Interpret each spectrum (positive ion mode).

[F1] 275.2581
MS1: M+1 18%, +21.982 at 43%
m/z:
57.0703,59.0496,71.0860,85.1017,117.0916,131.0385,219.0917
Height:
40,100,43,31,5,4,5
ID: Ion C16H35O3+, likely [M+H]+ of C16H34O3; structure open. tR 8.8 min. CE 35.
Annotated peaks: 57.0703 C4H9+; 59.0496 C3H7O+; 71.0860 C5H11+; 85.1017 C6H13+; 117.0916 C6H13O2+
Structure candidates for C16H34O3 [M+H]+, most likely first: 1-(1-decoxypropan-2-yloxy)propan-2-ol, CCCCCCCCCCOCC(C)OCC(C)O 11%; CC(C)CCCC(C)CCOCC(C)OCC(C)O (in silico) 8%; not listed 81%

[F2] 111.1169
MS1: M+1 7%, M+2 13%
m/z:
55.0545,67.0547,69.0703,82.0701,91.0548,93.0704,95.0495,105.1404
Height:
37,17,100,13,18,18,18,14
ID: Composition C8H15+; not identified further. tR 8.7 min. CE 35.
Annotated peaks: 55.0545 C4H7+ loss of C4H8; 67.0547 C5H7+ loss of C3H8; 69.0703 C5H9+ loss of C3H6

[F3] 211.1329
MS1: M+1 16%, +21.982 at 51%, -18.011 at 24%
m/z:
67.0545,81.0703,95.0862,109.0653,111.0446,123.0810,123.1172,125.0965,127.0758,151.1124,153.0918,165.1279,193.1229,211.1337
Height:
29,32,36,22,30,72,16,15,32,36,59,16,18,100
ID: Ion C12H19O3+, likely [M+H]+ of C12H18O3; structure open. tR 8.6 min. CE 35.
Annotated peaks: 67.0545 C5H7+; 81.0703 C6H9+; 95.0862 C7H11+; 109.0653 C7H9O+; 111.0446 C6H7O2+; 123.0810 C8H11O+ loss of C4H8O2; 123.1172 C9H15+ loss of C3H4O3; 125.0965 C8H13O+ loss of C4H6O2; 127.0758 C7H11O2+ loss of C5H8O; 151.1124 C10H15O+ loss of C2H4O2; 153.0918 C9H13O2+ loss of C3H6O; 165.1279 C11H17O+ loss of CH2O2; 193.1229 C12H17O2+ loss of H2O; 211.1337 C12H19O3+ (precursor)
Structure candidates for C12H18O3 [M+H]+, most likely first: CC1=C(C)C2(C)OC2(C)OC2(C)OC12C 6%; Hexamethylcyclohexane-1,3,5-trione, CC1(C)C(=O)C(C)(C)C(=O)C(C)(C)C1=O 4%; 2-acetyl-2-butylcyclohexane-1,4-dione, CCCCC1(C(C)=O)CC(=O)CCC1=O 4%; 2-acetyl-4,4,6,6-tetramethylcyclohexane-1,3-dione, CC(=O)C1C(=O)C(C)(C)CC(C)(C)C1=O 3%; not listed 83%

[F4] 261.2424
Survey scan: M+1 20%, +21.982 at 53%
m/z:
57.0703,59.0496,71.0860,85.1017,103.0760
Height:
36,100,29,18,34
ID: Ion C15H33O3+, likely [M+H]+ of C15H32O3; structure open. tR 8.8 min. CE 35.
Annotated peaks: 57.0703 C4H9+; 59.0496 C3H7O+; 71.0860 C5H11+; 85.1017 C6H13+; 103.0760 C5H11O2+
Structure candidates for C15H32O3 [M+H]+, most likely first: 1-[2-(2-methoxyethoxy)ethoxy]decane, CCCCCCCCCCOCCOCCOC 45%; not listed 55%

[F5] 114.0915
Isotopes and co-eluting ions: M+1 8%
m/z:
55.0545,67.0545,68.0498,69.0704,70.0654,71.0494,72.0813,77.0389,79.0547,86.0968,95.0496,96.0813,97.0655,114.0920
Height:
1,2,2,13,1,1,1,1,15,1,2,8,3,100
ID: Composition C6H12NO+; not identified further. tR 8.7 min. CE 35.
Annotated peaks: 55.0545 C4H7+ loss of C2H5NO; 67.0545 C5H7+ loss of CH5NO; 68.0498 C4H6N+ loss of C2H6O; 69.0704 C5H9+ loss of CH3NO; 70.0654 C4H8N+ loss of C2H4O; 71.0494 C4H7O+ loss of C2H5N; 72.0813 C4H10N+ loss of C2H2O; 79.0547 C6H7+ loss of H2O + NH3; 86.0968 C5H12N+ loss of CO; 96.0813 C6H10N+ loss of H2O; 97.0655 C6H9O+ loss of NH3; 114.0920 C6H12NO+ (precursor)

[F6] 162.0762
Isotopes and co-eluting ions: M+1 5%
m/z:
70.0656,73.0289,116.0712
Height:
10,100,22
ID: Composition C6H12NO4+; not identified further. tR 8.7 min. CE 35.
Annotated peaks: 70.0656 C4H8N+ loss of C2H4O4; 73.0289 C3H5O2+ loss of C3H7NO2; 116.0712 C5H10NO2+ loss of CH2O2

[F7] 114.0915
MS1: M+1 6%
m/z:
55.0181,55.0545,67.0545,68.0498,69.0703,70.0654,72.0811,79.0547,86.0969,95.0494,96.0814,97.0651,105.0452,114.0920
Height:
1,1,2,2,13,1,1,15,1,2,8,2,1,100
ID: Composition C6H12NO+; not identified further. tR 8.7 min. CE 35.
Annotated peaks: 55.0181 C3H3O+ loss of C3H9N; 55.0545 C4H7+ loss of C2H5NO; 67.0545 C5H7+ loss of CH5NO; 68.0498 C4H6N+ loss of C2H6O; 69.0703 C5H9+ loss of CH3NO; 70.0654 C4H8N+ loss of C2H4O; 72.0811 C4H10N+ loss of C2H2O; 79.0547 C6H7+ loss of H2O + NH3; 86.0969 C5H12N+ loss of CO; 96.0814 C6H10N+ loss of H2O; 97.0651 C6H9O+ loss of NH3; 114.0920 C6H12NO+ (precursor)

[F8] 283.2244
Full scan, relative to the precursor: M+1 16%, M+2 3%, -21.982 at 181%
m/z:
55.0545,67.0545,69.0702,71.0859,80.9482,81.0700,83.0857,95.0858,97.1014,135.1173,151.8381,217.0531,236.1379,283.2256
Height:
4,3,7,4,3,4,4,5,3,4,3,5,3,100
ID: Ion C15H32NaO3+, likely [M+Na]+ of C15H32O3; structure open. This ion alone may not settle the call. tR 8.7 min. CE 35.
Annotated peaks: 55.0545 C4H7+; 67.0545 C5H7+; 69.0702 C5H9+; 71.0859 C5H11+; 81.0700 C6H9+; 83.0857 C6H11+; 95.0858 C7H11+; 97.1014 C7H13+; 135.1173 C10H15+; 283.2256 C15H32NaO3+ (precursor)

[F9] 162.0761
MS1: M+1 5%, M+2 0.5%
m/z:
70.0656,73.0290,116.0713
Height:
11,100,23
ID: Composition C6H12NO4+; not identified further. tR 8.8 min. CE 35.
Annotated peaks: 70.0656 C4H8N+ loss of C2H4O4; 73.0290 C3H5O2+ loss of C3H7NO2; 116.0713 C5H10NO2+ loss of CH2O2

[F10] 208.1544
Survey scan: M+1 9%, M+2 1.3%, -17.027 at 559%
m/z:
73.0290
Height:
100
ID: Composition C9H22NO4+; not identified further. Class: Carboxylic acids and derivatives. tR 8.8 min. CE 35.
Annotated peaks: 73.0290 C3H5O2+

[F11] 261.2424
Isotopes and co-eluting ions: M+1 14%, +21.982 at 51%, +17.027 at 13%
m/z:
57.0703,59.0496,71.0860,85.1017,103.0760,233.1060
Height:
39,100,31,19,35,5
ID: Ion C15H33O3+, likely [M+H]+ of C15H32O3; structure open. Class: Organooxygen compounds. tR 8.7 min. CE 35.
Annotated peaks: 57.0703 C4H9+; 59.0496 C3H7O+; 71.0860 C5H11+; 85.1017 C6H13+; 103.0760 C5H11O2+
Structure candidates for C15H32O3 [M+H]+, most likely first: 1-[2-(2-methoxyethoxy)ethoxy]decane, CCCCCCCCCCOCCOCCOC 45%; not listed 55%

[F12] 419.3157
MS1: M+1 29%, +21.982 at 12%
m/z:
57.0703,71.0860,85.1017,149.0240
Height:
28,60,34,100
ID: Ion C26H43O4+; neutral C26H42O4, RDBE 6; structure open. tR 8.8 min. CE 35.
Annotated peaks: 57.0703 C4H9+; 71.0860 C5H11+; 85.1017 C6H13+; 149.0240 C8H5O3+

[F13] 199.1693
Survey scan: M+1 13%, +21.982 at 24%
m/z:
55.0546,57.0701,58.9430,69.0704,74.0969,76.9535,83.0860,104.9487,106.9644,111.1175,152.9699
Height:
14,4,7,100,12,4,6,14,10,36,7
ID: Composition C12H23O2+; not identified further. tR 8.8 min. CE 35.
Annotated peaks: 55.0546 C4H7+; 57.0701 C4H9+; 69.0704 C5H9+; 83.0860 C6H11+; 111.1175 C8H15+ loss of C4H8O2

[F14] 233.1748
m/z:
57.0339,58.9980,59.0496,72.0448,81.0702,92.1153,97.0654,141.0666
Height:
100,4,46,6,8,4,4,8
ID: Composition C12H25O4+; not identified further. tR 8.8 min. CE 35.
Annotated peaks: 57.0339 C3H5O+; 59.0496 C3H7O+; 81.0702 C6H9+; 97.0654 C6H9O+
Structure candidates, most likely first: C=CCOCC(C)OCC(C)OCC(C)O as [M+H]+ 5%; Tetrapropylene glycol, CC(O)COC(C)COC(C)COC(C)CO as [M+H-H2O]+ 5%; not listed 90%

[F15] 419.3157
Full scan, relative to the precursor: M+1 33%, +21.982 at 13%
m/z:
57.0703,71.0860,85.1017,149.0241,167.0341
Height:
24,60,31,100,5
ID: Ion C26H43O4+; neutral C26H42O4, RDBE 6; structure open. tR 8.7 min. CE 35.
Annotated peaks: 57.0703 C4H9+; 71.0860 C5H11+; 85.1017 C6H13+; 149.0241 C8H5O3+; 167.0341 C8H7O4+

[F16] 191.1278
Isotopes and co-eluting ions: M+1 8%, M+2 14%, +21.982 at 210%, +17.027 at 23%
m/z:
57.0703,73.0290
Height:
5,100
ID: Ion C9H19O4+, likely [M+H]+ of C9H18O4; structure open. Class: Carboxylic acids and derivatives. tR 8.6 min. CE 35.
Annotated peaks: 57.0703 C4H9+; 73.0290 C3H5O2+
Structure candidates for C9H18O4 [M+H]+, most likely first: 2-(2-butoxyethoxy)ethyl formate, CCCCOCCOCCOC=O 26%; not listed 74%

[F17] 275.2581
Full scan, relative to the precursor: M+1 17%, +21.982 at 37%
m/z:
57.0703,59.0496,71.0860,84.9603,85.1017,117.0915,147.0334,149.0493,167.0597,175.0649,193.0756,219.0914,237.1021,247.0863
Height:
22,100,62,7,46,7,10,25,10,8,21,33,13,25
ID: Ion C16H35O3+, likely [M+H]+ of C16H34O3; structure open. tR 8.7 min. CE 35.
Annotated peaks: 57.0703 C4H9+; 59.0496 C3H7O+; 71.0860 C5H11+; 85.1017 C6H13+; 117.0915 C6H13O2+
Structure candidates for C16H34O3 [M+H]+, most likely first: 1-(1-decoxypropan-2-yloxy)propan-2-ol, CCCCCCCCCCOCC(C)OCC(C)O 15%; not listed 85%

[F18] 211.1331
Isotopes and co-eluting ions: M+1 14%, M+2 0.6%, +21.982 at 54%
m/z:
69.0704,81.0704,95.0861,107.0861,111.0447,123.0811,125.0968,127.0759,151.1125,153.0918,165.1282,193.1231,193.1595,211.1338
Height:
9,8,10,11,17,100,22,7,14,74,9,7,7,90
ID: Composition C12H19O3+; not identified further. tR 8.8 min. CE 35.
Annotated peaks: 69.0704 C5H9+; 81.0704 C6H9+; 95.0861 C7H11+; 107.0861 C8H11+; 111.0447 C6H7O2+; 123.0811 C8H11O+ loss of C4H8O2; 125.0968 C8H13O+ loss of C4H6O2; 127.0759 C7H11O2+ loss of C5H8O; 151.1125 C10H15O+ loss of C2H4O2; 153.0918 C9H13O2+ loss of C3H6O; 165.1282 C11H17O+ loss of CH2O2; 193.1231 C12H17O2+ loss of H2O; 211.1338 C12H19O3+ (precursor)

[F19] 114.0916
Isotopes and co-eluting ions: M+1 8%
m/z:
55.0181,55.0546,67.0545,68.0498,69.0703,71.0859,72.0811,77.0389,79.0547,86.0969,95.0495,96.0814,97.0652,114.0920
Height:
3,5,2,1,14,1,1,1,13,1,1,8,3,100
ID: Composition C6H12NO+; not identified further. tR 8.8 min. CE 35.
Annotated peaks: 55.0181 C3H3O+ loss of C3H9N; 55.0546 C4H7+ loss of C2H5NO; 67.0545 C5H7+ loss of CH5NO; 68.0498 C4H6N+ loss of C2H6O; 69.0703 C5H9+ loss of CH3NO; 71.0859 C5H11+ loss of HNCO; 72.0811 C4H10N+ loss of C2H2O; 79.0547 C6H7+ loss of H2O + NH3; 86.0969 C5H12N+ loss of CO; 96.0814 C6H10N+ loss of H2O; 97.0652 C6H9O+ loss of NH3; 114.0920 C6H12NO+ (precursor)

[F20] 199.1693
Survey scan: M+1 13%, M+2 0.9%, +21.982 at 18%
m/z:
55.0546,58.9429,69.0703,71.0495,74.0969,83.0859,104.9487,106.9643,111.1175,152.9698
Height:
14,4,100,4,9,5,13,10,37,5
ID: Composition C12H23O2+; not identified further. tR 8.7 min. CE 35.
Annotated peaks: 55.0546 C4H7+; 69.0703 C5H9+; 71.0495 C4H7O+; 83.0859 C6H11+; 111.1175 C8H15+ loss of C4H8O2

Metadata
Organism: Vibrio cholerae
MS platform: Thermo Fusion Orbitrap
This injection: method: rp pos; strain: N16961 background; material: bacterial cells; genotype: wild type; sample source: Bacterial origin
Title: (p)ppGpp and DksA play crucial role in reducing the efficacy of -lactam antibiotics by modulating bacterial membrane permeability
